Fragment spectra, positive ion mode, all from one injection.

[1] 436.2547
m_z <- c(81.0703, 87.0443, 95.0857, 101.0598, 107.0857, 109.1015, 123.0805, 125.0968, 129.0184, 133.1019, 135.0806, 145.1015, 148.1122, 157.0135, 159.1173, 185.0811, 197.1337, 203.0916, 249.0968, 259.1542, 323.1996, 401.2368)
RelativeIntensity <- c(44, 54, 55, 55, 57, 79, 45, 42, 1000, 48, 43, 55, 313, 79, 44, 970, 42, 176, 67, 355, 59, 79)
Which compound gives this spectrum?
Composition C20H38NO9+; not identified further. Class: Carboxylic acids and derivatives. Confidence 0.99. RT 561 s.
Peak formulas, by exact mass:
- 81.0703 = C6H9+
- 87.0443 = C4H7O2+
- 95.0857 = C7H11+
- 101.0598 = C5H9O2+
- 107.0857 = C8H11+
- 109.1015 = C8H13+
- 123.0805 = C8H11O+
- 125.0968 = C8H13O+
- 129.0184 = C5H5O4+
- 133.1019 = C10H13+
- 135.0806 = C9H11O+
- 145.1015 = C11H13+
- 157.0135 = C6H5O5+
- 159.1173 = C12H15+
- 185.0811 = C9H13O4+
- 197.1337 = C15H17+
- 203.0916 = C9H15O5+
- 249.0968 = C10H17O7+
- 259.1542 = C13H23O5+

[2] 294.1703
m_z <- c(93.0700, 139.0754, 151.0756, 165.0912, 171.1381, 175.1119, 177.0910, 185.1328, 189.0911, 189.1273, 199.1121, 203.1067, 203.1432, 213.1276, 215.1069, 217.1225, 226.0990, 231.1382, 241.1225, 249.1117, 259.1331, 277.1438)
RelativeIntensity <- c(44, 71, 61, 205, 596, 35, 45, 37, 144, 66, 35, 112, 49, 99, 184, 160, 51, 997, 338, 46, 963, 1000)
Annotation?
Ion C16H24NO4+, likely [M+NH4]+ of C16H20O4; structure open. Confidence 0.99. RT 551 s.
Possible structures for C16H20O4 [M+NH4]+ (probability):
- CC1=C(C)C(=O)C(CCC2(C)CCC(=O)O2)=C(C)C1=O 0.24
- CC(=CCC1=C(C)C(=O)C(C)=C(C)C1=O)CCC(=O)O 0.16
- something else 0.60
Peak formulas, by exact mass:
- 93.0700 = C7H9+
- 139.0754 = C8H11O2+
- 151.0756 = C9H11O2+
- 165.0912 = C10H13O2+
- 171.1381 = C10H19O2+
- 177.0910 = C11H13O2+
- 189.0911 = C12H13O2+
- 189.1273 = C13H17O+
- 203.1067 = C13H15O2+
- 203.1432 = C14H19O+
- 213.1276 = C15H17O+
- 215.1069 = C14H15O2+
- 217.1225 = C14H17O2+
- 231.1382 = C15H19O2+
- 241.1225 = C16H17O2+
- 249.1117 = C14H17O4+
- 259.1331 = C16H19O3+
- 277.1438 = C16H21O4+

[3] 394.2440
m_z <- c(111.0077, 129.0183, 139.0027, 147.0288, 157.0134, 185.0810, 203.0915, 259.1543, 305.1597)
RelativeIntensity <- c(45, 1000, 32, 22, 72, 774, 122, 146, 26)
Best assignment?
Ion C18H36NO8+, likely [M+NH4]+ of C18H32O8; structure open. Class: Carboxylic acids and derivatives. Confidence 0.99. RT 563 s.
Peak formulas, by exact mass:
- 111.0077 = C5H3O3+
- 129.0183 = C5H5O4+
- 157.0134 = C6H5O5+
- 185.0810 = C9H13O4+
- 203.0915 = C9H15O5+
- 259.1543 = C13H23O5+

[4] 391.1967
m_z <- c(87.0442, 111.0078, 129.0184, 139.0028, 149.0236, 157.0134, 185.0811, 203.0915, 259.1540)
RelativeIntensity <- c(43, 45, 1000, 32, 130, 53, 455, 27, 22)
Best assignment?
Ion C18H31O9+, likely [M+H]+ of C18H30O9; structure open. Class: Carboxylic acids and derivatives. Confidence 0.95. RT 562 s.
Peak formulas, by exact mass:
- 87.0442 = C4H7O2+
- 111.0078 = C5H3O3+
- 129.0184 = C5H5O4+
- 149.0236 = C8H5O3+
- 157.0134 = C6H5O5+
- 185.0811 = C9H13O4+

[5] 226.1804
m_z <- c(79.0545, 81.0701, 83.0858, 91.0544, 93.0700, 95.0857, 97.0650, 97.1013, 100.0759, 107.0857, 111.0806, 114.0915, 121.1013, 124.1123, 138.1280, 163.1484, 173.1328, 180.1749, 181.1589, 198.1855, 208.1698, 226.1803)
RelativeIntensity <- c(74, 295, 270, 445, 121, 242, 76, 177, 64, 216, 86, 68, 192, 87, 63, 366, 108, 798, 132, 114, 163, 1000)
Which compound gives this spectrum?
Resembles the [M+H-H2O]+ spectrum of Brassylic acid (O=C(O)CCCCCCCCCCCC(=O)O, m/z 227.1642); the precursor differs by +HN -O. That gives C13H24NO2+. Suggests O replaced by NH (such as acid to amide). The scaffold is a hypothesis. RT 549 s.
Peak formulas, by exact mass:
- 79.0545 = C6H7+
- 81.0701 = C6H9+
- 83.0858 = C6H11+
- 91.0544 = C7H7+
- 93.0700 = C7H9+
- 95.0857 = C7H11+
- 97.0650 = C6H9O+
- 97.1013 = C7H13+
- 100.0759 = C5H10NO+
- 107.0857 = C8H11+
- 111.0806 = C7H11O+
- 114.0915 = C6H12NO+
- 121.1013 = C9H13+
- 124.1123 = C8H14N+
- 138.1280 = C9H16N+
- 163.1484 = C12H19+
- 173.1328 = C13H17+
- 180.1749 = C12H22N+
- 181.1589 = C12H21O+
- 208.1698 = C13H22NO+
- 226.1803 = C13H24NO2+ precursor

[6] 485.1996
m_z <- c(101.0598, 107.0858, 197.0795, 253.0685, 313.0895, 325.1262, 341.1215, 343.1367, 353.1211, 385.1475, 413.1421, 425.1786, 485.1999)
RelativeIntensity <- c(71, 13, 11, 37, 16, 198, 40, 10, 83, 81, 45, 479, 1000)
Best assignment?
Ion C21H34NaO11+, likely [M+Na]+ of C21H34O11; structure open. Class: Carboxylic acids and derivatives. Confidence 0.96. RT 556 s.
Peak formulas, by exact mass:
- 101.0598 = C5H9O2+
- 253.0685 = C10H14NaO6+
- 325.1262 = C14H22NaO7+
- 341.1215 = C14H22NaO8+
- 353.1211 = C15H22NaO8+
- 385.1475 = C16H26NaO9+
- 413.1421 = C17H26NaO10+
- 425.1786 = C19H30NaO9+
- 485.1999 = C21H34NaO11+ precursor

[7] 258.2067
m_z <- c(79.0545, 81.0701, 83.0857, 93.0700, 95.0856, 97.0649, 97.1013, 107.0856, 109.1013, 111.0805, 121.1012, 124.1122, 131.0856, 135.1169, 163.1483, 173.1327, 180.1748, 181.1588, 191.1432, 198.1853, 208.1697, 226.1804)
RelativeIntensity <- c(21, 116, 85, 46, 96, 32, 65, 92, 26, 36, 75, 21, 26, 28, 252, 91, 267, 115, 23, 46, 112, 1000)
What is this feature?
Composition C14H28NO3+; not identified further. Class: Fatty Acyls. Confidence 1.00. RT 549 s.
Peak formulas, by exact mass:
- 81.0701 = C6H9+
- 83.0857 = C6H11+
- 93.0700 = C7H9+
- 95.0856 = C7H11+
- 97.1013 = C7H13+
- 107.0856 = C8H11+
- 121.1012 = C9H13+
- 163.1483 = C12H19+
- 173.1327 = C13H17+
- 180.1748 = C12H22N+
- 181.1588 = C12H21O+
- 198.1853 = C12H24NO+
- 208.1697 = C13H22NO+
- 226.1804 = C13H24NO2+

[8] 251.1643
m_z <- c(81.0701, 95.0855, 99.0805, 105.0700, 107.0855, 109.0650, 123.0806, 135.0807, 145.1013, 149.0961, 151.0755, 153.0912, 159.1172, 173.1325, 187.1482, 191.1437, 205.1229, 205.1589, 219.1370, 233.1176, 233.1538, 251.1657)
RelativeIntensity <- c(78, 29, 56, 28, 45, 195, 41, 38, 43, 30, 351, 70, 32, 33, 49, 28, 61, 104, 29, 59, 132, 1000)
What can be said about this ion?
Ion C15H23O3+, likely [M+H]+ of C15H22O3; structure open. Confidence 0.70. RT 547 s.
Peak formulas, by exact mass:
- 81.0701 = C6H9+
- 95.0855 = C7H11+
- 99.0805 = C6H11O+
- 105.0700 = C8H9+
- 107.0855 = C8H11+
- 109.0650 = C7H9O+
- 123.0806 = C8H11O+
- 135.0807 = C9H11O+
- 145.1013 = C11H13+
- 149.0961 = C10H13O+
- 151.0755 = C9H11O2+
- 153.0912 = C9H13O2+
- 159.1172 = C12H15+
- 173.1325 = C13H17+
- 187.1482 = C14H19+
- 191.1437 = C13H19O+
- 205.1229 = C13H17O2+
- 205.1589 = C14H21O+
- 233.1538 = C15H21O2+
- 251.1657 = C15H23O3+ precursor

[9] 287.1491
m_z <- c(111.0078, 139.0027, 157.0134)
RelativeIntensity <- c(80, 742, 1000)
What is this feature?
Ion C14H23O6+, likely [M+H]+ of C14H22O6; structure open. Class: Carboxylic acids and derivatives. Confidence 0.74. RT 565 s.
Peak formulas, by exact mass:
- 111.0078 = C5H3O3+
- 157.0134 = C6H5O5+

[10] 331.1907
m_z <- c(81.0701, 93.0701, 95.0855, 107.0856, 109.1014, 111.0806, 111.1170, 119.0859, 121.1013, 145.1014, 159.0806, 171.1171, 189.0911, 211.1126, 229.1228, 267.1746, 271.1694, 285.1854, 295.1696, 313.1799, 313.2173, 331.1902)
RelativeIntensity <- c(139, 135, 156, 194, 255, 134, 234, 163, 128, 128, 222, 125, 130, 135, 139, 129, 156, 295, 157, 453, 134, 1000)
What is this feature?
Composition C20H27O4+; not identified further. Confidence 1.00. RT 546 s.
Peak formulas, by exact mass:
- 81.0701 = C6H9+
- 93.0701 = C7H9+
- 95.0855 = C7H11+
- 107.0856 = C8H11+
- 109.1014 = C8H13+
- 111.0806 = C7H11O+
- 111.1170 = C8H15+
- 119.0859 = C9H11+
- 121.1013 = C9H13+
- 145.1014 = C11H13+
- 159.0806 = C11H11O+
- 171.1171 = C13H15+
- 189.0911 = C12H13O2+
- 211.1126 = C15H15O+
- 229.1228 = C15H17O2+
- 267.1746 = C19H23O+
- 271.1694 = C18H23O2+
- 285.1854 = C19H25O2+
- 295.1696 = C20H23O2+
- 313.1799 = C20H25O3+
- 331.1902 = C20H27O4+ precursor

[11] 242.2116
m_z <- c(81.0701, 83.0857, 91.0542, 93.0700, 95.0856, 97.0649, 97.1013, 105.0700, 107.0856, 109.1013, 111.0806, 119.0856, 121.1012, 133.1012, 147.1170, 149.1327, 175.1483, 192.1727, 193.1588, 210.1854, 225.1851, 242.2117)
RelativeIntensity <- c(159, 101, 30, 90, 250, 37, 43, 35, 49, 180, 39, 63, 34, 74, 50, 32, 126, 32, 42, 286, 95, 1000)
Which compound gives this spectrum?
Composition C14H28NO2+; not identified further. Confidence 1.00. RT 564 s.
Peak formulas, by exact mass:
- 81.0701 = C6H9+
- 83.0857 = C6H11+
- 91.0542 = C7H7+
- 93.0700 = C7H9+
- 95.0856 = C7H11+
- 97.0649 = C6H9O+
- 97.1013 = C7H13+
- 105.0700 = C8H9+
- 107.0856 = C8H11+
- 109.1013 = C8H13+
- 111.0806 = C7H11O+
- 119.0856 = C9H11+
- 121.1012 = C9H13+
- 133.1012 = C10H13+
- 147.1170 = C11H15+
- 149.1327 = C11H17+
- 175.1483 = C13H19+
- 193.1588 = C13H21O+
- 210.1854 = C13H24NO+
- 225.1851 = C14H25O2+
- 242.2117 = C14H28NO2+ precursor

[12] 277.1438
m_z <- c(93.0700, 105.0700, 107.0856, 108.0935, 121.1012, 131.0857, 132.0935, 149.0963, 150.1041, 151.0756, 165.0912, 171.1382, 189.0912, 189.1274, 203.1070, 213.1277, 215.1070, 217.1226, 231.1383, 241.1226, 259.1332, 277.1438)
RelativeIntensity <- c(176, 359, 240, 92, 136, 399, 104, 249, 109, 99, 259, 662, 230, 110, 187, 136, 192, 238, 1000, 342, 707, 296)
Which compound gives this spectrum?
Composition C16H21O4+; not identified further. Confidence 1.00. RT 551 s.
Peak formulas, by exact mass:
- 93.0700 = C7H9+
- 105.0700 = C8H9+
- 107.0856 = C8H11+
- 121.1012 = C9H13+
- 131.0857 = C10H11+
- 132.0935 = C10H12+•
- 149.0963 = C10H13O+
- 150.1041 = C10H14O+•
- 151.0756 = C9H11O2+
- 165.0912 = C10H13O2+
- 189.0912 = C12H13O2+
- 189.1274 = C13H17O+
- 203.1070 = C13H15O2+
- 213.1277 = C15H17O+
- 215.1070 = C14H15O2+
- 217.1226 = C14H17O2+
- 231.1383 = C15H19O2+
- 241.1226 = C16H17O2+
- 259.1332 = C16H19O3+
- 277.1438 = C16H21O4+ precursor

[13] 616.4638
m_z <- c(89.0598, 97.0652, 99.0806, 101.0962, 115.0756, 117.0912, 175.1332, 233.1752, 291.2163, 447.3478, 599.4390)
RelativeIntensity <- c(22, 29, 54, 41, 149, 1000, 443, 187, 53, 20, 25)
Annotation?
PPG (10), CC(O)COC(C)COC(C)COC(C)COC(C)COC(C)COC(C)COC(C)COC(C)COC(C)CO or a close isomer (C30H62O11, [M+NH4]+). Class: Organooxygen compounds. Confidence 0.95. RT 553 s.
Possible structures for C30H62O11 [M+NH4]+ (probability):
- PPG (10), CC(O)COC(C)COC(C)COC(C)COC(C)COC(C)COC(C)COC(C)COC(C)COC(C)CO 0.48
- CC(O)COC(C)COC(C)COC(C)COC(C)COCC(C)OCC(C)OCC(C)OCC(C)OCC(C)O 0.10
- something else 0.42
Peak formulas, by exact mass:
- 99.0806 = C6H11O+
- 101.0962 = C6H13O+
- 115.0756 = C6H11O2+
- 117.0912 = C6H13O2+
- 175.1332 = C9H19O3+
- 233.1752 = C12H25O4+
- 291.2163 = C15H31O5+

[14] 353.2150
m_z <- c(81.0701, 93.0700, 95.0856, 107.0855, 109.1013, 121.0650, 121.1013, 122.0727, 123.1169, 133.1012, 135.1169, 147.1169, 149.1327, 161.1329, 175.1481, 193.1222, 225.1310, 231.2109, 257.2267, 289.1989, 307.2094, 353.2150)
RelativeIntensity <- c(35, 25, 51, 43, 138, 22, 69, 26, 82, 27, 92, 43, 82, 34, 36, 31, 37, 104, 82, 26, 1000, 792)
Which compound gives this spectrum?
Ion C20H33O3S+, likely [M+H]+ of C20H32O3S; structure open. Confidence 0.88. RT 545 s.
Peak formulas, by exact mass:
- 95.0856 = C7H11+
- 107.0855 = C8H11+
- 109.1013 = C8H13+
- 121.1013 = C9H13+
- 123.1169 = C9H15+
- 135.1169 = C10H15+
- 147.1169 = C11H15+
- 149.1327 = C11H17+
- 231.2109 = C17H27+
- 257.2267 = C19H29+
- 307.2094 = C19H31OS+
- 353.2150 = C20H33O3S+ precursor

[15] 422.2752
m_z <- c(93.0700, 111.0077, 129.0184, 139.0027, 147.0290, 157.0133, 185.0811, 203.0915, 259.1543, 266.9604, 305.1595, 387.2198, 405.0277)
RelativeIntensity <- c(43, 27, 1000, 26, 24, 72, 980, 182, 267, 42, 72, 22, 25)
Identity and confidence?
Ion C20H40NO8+, likely [M+NH4]+ of C20H36O8; structure open. Confidence 0.99. RT 560 s.
Peak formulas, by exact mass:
- 93.0700 = C7H9+
- 129.0184 = C5H5O4+
- 157.0133 = C6H5O5+
- 185.0811 = C9H13O4+
- 203.0915 = C9H15O5+
- 259.1543 = C13H23O5+
- 305.1595 = C14H25O7+

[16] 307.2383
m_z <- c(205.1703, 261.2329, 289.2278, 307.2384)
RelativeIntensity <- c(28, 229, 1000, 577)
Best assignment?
Composition C18H31N2O2+; not identified further. Confidence 0.99. RT 541 s.
Peak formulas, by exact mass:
- 261.2329 = C17H29N2+
- 289.2278 = C18H29N2O+
- 307.2384 = C18H31N2O2+ precursor

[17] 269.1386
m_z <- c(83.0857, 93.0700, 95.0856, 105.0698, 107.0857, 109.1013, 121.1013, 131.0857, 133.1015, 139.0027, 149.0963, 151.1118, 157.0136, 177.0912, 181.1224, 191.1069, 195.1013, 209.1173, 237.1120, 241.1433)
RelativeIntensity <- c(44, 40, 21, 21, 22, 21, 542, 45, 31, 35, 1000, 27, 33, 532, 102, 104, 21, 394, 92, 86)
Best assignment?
Composition C14H21O5+; not identified further. Confidence 1.00. RT 564 s.
Peak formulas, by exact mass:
- 83.0857 = C6H11+
- 121.1013 = C9H13+
- 131.0857 = C10H11+
- 149.0963 = C10H13O+
- 177.0912 = C11H13O2+
- 181.1224 = C11H17O2+
- 191.1069 = C12H15O2+
- 209.1173 = C12H17O3+
- 237.1120 = C13H17O4+
- 241.1433 = C13H21O4+

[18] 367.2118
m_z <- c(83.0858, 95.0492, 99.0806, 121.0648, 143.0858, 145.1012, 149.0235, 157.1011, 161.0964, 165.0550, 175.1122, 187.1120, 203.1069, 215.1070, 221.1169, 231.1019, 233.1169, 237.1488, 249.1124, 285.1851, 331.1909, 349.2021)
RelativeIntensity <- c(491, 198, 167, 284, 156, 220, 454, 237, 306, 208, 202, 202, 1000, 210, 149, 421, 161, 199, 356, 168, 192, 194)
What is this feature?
Composition C20H31O6+; not identified further. Confidence 1.00. RT 546 s.
Peak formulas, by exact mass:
- 83.0858 = C6H11+
- 95.0492 = C6H7O+
- 99.0806 = C6H11O+
- 121.0648 = C8H9O+
- 143.0858 = C11H11+
- 145.1012 = C11H13+
- 149.0235 = C8H5O3+
- 157.1011 = C12H13+
- 161.0964 = C11H13O+
- 165.0550 = C9H9O3+
- 175.1122 = C12H15O+
- 187.1120 = C13H15O+
- 203.1069 = C13H15O2+
- 221.1169 = C13H17O3+
- 233.1169 = C14H17O3+
- 237.1488 = C14H21O3+
- 249.1124 = C14H17O4+
- 285.1851 = C19H25O2+
- 331.1909 = C20H27O4+
- 349.2021 = C20H29O5+

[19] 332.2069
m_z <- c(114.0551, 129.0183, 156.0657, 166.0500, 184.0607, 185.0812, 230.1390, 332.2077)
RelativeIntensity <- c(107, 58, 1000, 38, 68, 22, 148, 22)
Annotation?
Ion C16H30NO6+, likely [M+H]+ of C16H29NO6; structure open. Confidence 0.98. RT 547 s.
Peak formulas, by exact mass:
- 114.0551 = C5H8NO2+
- 129.0183 = C5H5O4+
- 156.0657 = C7H10NO3+
- 230.1390 = C11H20NO4+
- 332.2077 = C16H30NO6+ precursor

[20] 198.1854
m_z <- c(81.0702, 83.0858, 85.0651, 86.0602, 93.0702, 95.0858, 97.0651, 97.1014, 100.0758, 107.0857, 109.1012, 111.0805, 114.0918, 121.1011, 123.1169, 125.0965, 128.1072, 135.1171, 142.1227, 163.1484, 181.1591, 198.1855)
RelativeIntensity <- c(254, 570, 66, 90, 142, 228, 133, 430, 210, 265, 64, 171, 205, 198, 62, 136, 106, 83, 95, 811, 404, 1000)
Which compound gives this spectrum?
Composition C12H24NO+; not identified further. Confidence 1.00. RT 552 s.
Peak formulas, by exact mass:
- 81.0702 = C6H9+
- 83.0858 = C6H11+
- 85.0651 = C5H9O+
- 86.0602 = C4H8NO+
- 93.0702 = C7H9+
- 95.0858 = C7H11+
- 97.0651 = C6H9O+
- 97.1014 = C7H13+
- 100.0758 = C5H10NO+
- 107.0857 = C8H11+
- 109.1012 = C8H13+
- 111.0805 = C7H11O+
- 114.0918 = C6H12NO+
- 121.1011 = C9H13+
- 123.1169 = C9H15+
- 125.0965 = C8H13O+
- 128.1072 = C7H14NO+
- 135.1171 = C10H15+
- 142.1227 = C8H16NO+
- 163.1484 = C12H19+
- 181.1591 = C12H21O+
- 198.1855 = C12H24NO+ precursor

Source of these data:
Source given for the study: environmental samples
Instrument: Q Exactive
Study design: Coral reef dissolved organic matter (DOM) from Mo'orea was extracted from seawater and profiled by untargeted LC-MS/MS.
Material: seawater DOM (PPL extract)
Setting: coral reef, Mo'orea
Method: Q Exactive LC-MS/MS, PPL extract
Study: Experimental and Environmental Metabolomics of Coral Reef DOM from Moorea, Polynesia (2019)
